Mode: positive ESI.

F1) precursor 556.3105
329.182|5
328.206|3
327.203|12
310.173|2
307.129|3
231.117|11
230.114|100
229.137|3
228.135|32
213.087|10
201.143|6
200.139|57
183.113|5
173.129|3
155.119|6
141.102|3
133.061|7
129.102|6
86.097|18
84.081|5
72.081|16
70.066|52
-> Ion C24H42N7O8+, likely [M+H]+ of C24H41N7O8; structure open. Eluted at 1.8 min.
Chance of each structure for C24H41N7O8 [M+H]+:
  CCC(C)C(NC(=O)C(N)CC(N)=O)C(=O)NC(C(=O)N1CCCC1C(=O)NC(CC(N)=O)C(=O)O)C(C)C (in silico): 0.12
  CC(C)CC(NC(=O)C(N)CC(N)=O)C(=O)NC(C(=O)N1CCCC1C(=O)NC(CC(N)=O)C(=O)O)C(C)C (in silico): 0.03
  none of these: 0.85

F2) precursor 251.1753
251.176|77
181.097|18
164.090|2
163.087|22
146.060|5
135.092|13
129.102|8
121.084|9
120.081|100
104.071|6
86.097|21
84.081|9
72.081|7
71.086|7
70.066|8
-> Composition C14H23N2O2+; not identified further. Eluted at 1.8 min.

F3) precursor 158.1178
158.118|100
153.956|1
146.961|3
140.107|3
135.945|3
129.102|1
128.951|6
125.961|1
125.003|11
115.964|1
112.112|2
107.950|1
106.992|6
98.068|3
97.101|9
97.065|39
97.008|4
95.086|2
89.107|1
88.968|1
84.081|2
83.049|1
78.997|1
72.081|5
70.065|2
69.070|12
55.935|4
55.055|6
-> Composition C8H16NO2+; not identified further. Eluted at 1.8 min.

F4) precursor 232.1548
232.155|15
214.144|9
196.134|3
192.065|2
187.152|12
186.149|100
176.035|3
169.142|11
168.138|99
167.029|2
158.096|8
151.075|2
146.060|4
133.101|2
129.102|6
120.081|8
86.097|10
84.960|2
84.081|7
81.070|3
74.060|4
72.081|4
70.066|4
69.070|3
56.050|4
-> Fragment formulas: 186.149 C10H20NO2+, 168.138 C10H18NO+, 86.097 C5H12N+. Composition C11H22NO4+; not identified further. Likely class: Carboxylic acids and derivatives. Eluted at 2.0 min.

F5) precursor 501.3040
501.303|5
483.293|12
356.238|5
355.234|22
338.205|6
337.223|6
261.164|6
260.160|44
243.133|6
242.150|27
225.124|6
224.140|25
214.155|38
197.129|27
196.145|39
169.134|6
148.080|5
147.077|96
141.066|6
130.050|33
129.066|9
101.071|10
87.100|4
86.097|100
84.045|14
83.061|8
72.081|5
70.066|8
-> Fragment formulas: 260.160 C11H22N3O4+, 147.077 C5H11N2O3+, 86.097 C5H12N+. Ion C22H41N6O7+, likely [M+H]+ of C22H40N6O7; structure open. Eluted at 1.9 min.
Chance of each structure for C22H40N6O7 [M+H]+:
  CC(C)CC(NC(=O)C(N)CCC(N)=O)C(=O)NC(CC(C)C)C(=O)NC(CCC(N)=O)C(=O)O (in silico): 0.11
  CCC(C)C(NC(=O)C(N)CCC(N)=O)C(=O)NC(CC(C)C)C(=O)NC(CCC(N)=O)C(=O)O (in silico): 0.04
  none of these: 0.85

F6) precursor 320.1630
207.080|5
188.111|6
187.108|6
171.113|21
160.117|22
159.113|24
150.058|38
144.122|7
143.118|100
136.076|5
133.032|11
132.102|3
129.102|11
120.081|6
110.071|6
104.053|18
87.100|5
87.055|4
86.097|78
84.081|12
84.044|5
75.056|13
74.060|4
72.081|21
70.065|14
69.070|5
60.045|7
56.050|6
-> Ion C13H26N3O4S+, likely [M+H]+ of C13H25N3O4S; structure open. Eluted at 1.8 min.
Chance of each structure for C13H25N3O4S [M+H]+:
  Gly-Ile-Met, CCC(C)C(NC(=O)CN)C(=O)NC(CCSC)C(=O)O: 0.18
  none of these: 0.82

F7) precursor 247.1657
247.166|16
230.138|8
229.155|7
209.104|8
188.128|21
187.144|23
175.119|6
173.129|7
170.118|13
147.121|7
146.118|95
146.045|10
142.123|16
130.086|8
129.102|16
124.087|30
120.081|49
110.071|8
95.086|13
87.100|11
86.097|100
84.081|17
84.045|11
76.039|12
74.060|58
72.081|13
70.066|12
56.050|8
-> Assigned ions: 146.118 C7H16NO2+, 86.097 C5H12N+, 74.060 C3H8NO+. Ion C11H23N2O4+, likely [M+H]+ of C11H22N2O4; structure open. Eluted at 1.9 min.
Chance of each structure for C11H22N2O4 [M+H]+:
  COC(=O)C(CC(C)C)NC(=O)C(N)C(C)O (in silico): 0.10
  CCC(C)C(NC(=O)C(N)C(C)O)C(=O)OC (in silico): 0.03
  none of these: 0.87

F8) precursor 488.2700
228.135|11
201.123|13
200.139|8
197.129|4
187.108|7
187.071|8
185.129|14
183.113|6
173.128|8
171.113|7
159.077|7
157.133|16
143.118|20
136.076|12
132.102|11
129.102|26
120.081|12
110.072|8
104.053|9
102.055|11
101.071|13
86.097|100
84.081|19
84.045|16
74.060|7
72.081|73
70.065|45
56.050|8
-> Ion C21H38N5O8+, likely [M+H]+ of C21H37N5O8; structure open. Eluted at 2.0 min.

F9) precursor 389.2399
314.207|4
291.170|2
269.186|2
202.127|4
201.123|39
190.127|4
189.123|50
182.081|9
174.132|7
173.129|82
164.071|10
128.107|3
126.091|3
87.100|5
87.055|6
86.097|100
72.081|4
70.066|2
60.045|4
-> Main product ions: 201.123 C9H17N2O3+, 189.123 C8H17N2O3+, 182.081 C9H12NO3+, 173.129 C8H17N2O2+, 164.071 C9H10NO2+, 86.097 C5H12N+. Ion C17H33N4O6+, likely [M+H]+ of C17H32N4O6; structure open. Eluted at 2.1 min.
Chance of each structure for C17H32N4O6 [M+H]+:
  CC(C)CC(NC(=O)C(N)CO)C(=O)NC(CC(C)C)C(=O)NCC(=O)O (in silico): 0.12
  CCC(C)C(NC(=O)C(N)CO)C(=O)NC(CC(C)C)C(=O)NCC(=O)O (in silico): 0.03
  none of these: 0.85

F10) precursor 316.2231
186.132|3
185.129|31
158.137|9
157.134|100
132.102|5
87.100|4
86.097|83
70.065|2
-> Fragment formulas: 185.129 C9H17N2O2+, 157.134 C8H17N2O+, 86.097 C5H12N+. Ion C15H30N3O4+, likely [M+H]+ of C15H29N3O4; structure open. Eluted at 2.2 min.
Chance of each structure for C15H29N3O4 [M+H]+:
  Ala-Ile-Ile, CCC(C)C(NC(=O)C(NC(=O)C(C)N)C(C)CC)C(=O)O: 0.08
  Ala-Ile-Leu, CCC(C)C(NC(=O)C(C)N)C(=O)NC(CC(C)C)C(=O)O: 0.06
  Ala-Leu-Ile, CCC(C)C(NC(=O)C(CC(C)C)NC(=O)C(C)N)C(=O)O: 0.05
  Ala-Leu-Leu, CC(C)CC(NC(=O)C(CC(C)C)NC(=O)C(C)N)C(=O)O: 0.03
  none of these: 0.78

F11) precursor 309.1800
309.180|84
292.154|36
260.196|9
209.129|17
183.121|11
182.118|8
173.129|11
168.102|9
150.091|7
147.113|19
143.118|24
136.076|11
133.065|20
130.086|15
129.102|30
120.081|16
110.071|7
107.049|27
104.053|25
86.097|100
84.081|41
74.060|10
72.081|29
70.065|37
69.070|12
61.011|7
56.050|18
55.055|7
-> Fragment formulas: 292.154 C16H22NO4+, 86.097 C5H12N+, 84.081 C5H10N+, 70.065 C4H8N+. Tentative composition C16H25N2O4+. Eluted at 2.1 min.

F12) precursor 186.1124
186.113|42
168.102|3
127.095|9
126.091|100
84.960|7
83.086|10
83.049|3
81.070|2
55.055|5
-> Peaks explained: 126.091 C7H12NO+, 83.086 C6H11+. Ion C9H16NO3+, likely [M+H]+ of C9H15NO3; structure open. Eluted at 2.3 min.

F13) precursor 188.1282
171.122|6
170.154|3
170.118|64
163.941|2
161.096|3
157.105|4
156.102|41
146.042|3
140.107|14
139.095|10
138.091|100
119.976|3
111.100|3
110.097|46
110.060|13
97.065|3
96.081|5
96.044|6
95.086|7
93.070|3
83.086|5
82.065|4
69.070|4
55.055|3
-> Main product ions: 170.118 C9H16NO2+, 156.102 C8H14NO2+, 140.107 C8H14NO+, 138.091 C8H12NO+, 110.097 C7H12N+, 110.060 C6H8NO+. Ion C9H18NO3+, likely [M+H]+ of C9H17NO3; structure open. Eluted at 2.2 min.

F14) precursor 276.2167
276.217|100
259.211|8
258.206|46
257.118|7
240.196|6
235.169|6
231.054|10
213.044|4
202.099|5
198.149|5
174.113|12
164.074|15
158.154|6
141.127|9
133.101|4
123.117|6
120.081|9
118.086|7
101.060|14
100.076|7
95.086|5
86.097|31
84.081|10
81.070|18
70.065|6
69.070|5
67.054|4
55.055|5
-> Assigned ions: 258.206 C14H28NO3+, 86.097 C5H12N+, 81.070 C6H9+. Tentative composition C14H30NO4+. Eluted at 2.3 min.

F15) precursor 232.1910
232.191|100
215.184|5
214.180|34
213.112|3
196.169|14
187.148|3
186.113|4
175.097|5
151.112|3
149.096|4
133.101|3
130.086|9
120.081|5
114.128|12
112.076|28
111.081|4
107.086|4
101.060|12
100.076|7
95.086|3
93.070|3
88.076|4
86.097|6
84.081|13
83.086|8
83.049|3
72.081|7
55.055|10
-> Fragment formulas: 214.180 C12H24NO2+, 196.169 C12H22NO+, 112.076 C6H10NO+. Ion C12H26NO3+, likely [M+H]+ of C12H25NO3; structure open. Eluted at 2.2 min.

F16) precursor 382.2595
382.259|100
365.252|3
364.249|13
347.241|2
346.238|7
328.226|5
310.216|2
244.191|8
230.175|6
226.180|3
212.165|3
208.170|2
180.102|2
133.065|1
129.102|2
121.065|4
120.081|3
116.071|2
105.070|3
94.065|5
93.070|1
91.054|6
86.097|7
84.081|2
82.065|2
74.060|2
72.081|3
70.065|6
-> Fragments: 364.249 C21H34NO4+, 244.191 C13H26NO3+. Ion C21H36NO5+, likely [M+H]+ of C21H35NO5; structure open. Eluted at 2.2 min.

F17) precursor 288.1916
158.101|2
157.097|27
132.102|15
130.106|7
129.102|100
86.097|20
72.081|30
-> Peaks explained: 129.102 C6H13N2O+, 72.081 C4H10N+. Ion C13H26N3O4+, likely [M+H]+ of C13H25N3O4; structure open. Eluted at 1.8 min.
Chance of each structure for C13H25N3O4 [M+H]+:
  Gly-Val-Leu, CC(C)CC(NC(=O)C(NC(=O)CN)C(C)C)C(=O)O: 0.32
  Gly-Val-Ile, CCC(C)C(NC(=O)C(NC(=O)CN)C(C)C)C(=O)O: 0.07
  none of these: 0.61

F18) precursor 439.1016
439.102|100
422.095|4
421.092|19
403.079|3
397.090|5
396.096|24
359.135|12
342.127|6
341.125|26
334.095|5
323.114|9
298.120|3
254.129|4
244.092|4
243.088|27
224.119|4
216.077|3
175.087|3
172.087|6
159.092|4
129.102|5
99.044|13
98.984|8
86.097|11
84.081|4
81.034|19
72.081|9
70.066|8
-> Fragments: 421.092 C17H18N4O7P+, 396.096 C16H19N3O7P+, 341.125 C17H17N4O4+, 81.034 C5H5O+. Composition C17H20N4O8P+; not identified further. Eluted at 1.8 min.

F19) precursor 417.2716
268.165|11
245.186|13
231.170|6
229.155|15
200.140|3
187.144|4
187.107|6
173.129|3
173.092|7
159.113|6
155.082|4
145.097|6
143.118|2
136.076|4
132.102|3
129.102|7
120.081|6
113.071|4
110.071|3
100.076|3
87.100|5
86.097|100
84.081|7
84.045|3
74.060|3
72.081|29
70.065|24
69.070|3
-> Main product ions: 86.097 C5H12N+, 72.081 C4H10N+, 70.065 C4H8N+. Ion C19H37N4O6+, likely [M+H]+ of C19H36N4O6; structure open. Eluted at 2.3 min.
Chance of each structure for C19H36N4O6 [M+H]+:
  CCC(C)C(NC(=O)C(CC(C)C)NC(=O)C(NC(=O)C(C)N)C(C)O)C(=O)O (in silico): 0.07
  CCC(C)C(NC(=O)C(NC(=O)C(C)N)C(C)O)C(=O)NC(CC(C)C)C(=O)O (in silico): 0.04
  CCC(C)C(NC(=O)C(NC(=O)C(NC(=O)C(C)N)C(C)O)C(C)CC)C(=O)O (in silico): 0.03
  none of these: 0.86

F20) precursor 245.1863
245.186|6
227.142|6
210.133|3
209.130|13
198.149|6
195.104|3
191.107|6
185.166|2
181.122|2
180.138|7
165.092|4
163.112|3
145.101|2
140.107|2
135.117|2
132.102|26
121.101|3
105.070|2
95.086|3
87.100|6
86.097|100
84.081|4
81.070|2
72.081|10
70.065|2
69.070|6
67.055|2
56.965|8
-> Peaks explained: 132.102 C6H14NO2+, 86.097 C5H12N+. Ion C12H25N2O3+, likely [M+H]+ of C12H24N2O3; structure open. Eluted at 2.2 min.
Chance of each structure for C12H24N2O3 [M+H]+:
  H-Leu-Ile-OH, CCC(C)C(NC(=O)C(N)CC(C)C)C(=O)O: 0.21
  Leucylleucine, CC(C)CC(N)C(=O)NC(CC(C)C)C(=O)O: 0.04
  none of these: 0.75

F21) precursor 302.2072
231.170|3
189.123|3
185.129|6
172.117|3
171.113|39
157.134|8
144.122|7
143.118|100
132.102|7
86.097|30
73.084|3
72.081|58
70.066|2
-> Fragment formulas: 143.118 C7H15N2O+, 72.081 C4H10N+. Ion C14H28N3O4+, likely [M+H]+ of C14H27N3O4; structure open. Eluted at 1.8 min.
Chance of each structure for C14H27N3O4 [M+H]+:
  Ala-Val-Ile, CCC(C)C(NC(=O)C(NC(=O)C(C)N)C(C)C)C(=O)O: 0.18
  Ala-Val-Leu, CC(C)CC(NC(=O)C(NC(=O)C(C)N)C(C)C)C(=O)O: 0.12
  none of these: 0.70

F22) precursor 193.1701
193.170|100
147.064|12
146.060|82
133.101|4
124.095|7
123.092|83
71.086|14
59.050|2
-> Fragment formulas: 133.101 C10H13+, 123.092 C7H11N2+, 71.086 C5H11+. Composition C12H21N2+; not identified further. Eluted at 2.0 min.

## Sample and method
Organism or sample type: Rattus norvegicus
Mass spectrometer: Q Exactive
Preparation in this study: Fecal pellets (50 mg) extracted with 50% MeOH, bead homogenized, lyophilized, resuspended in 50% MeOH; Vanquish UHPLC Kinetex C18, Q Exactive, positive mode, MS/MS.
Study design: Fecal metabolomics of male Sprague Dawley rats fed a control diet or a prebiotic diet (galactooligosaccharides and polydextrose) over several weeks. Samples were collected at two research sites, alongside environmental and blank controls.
Material: feces
Title: ONR RatStudy
Repository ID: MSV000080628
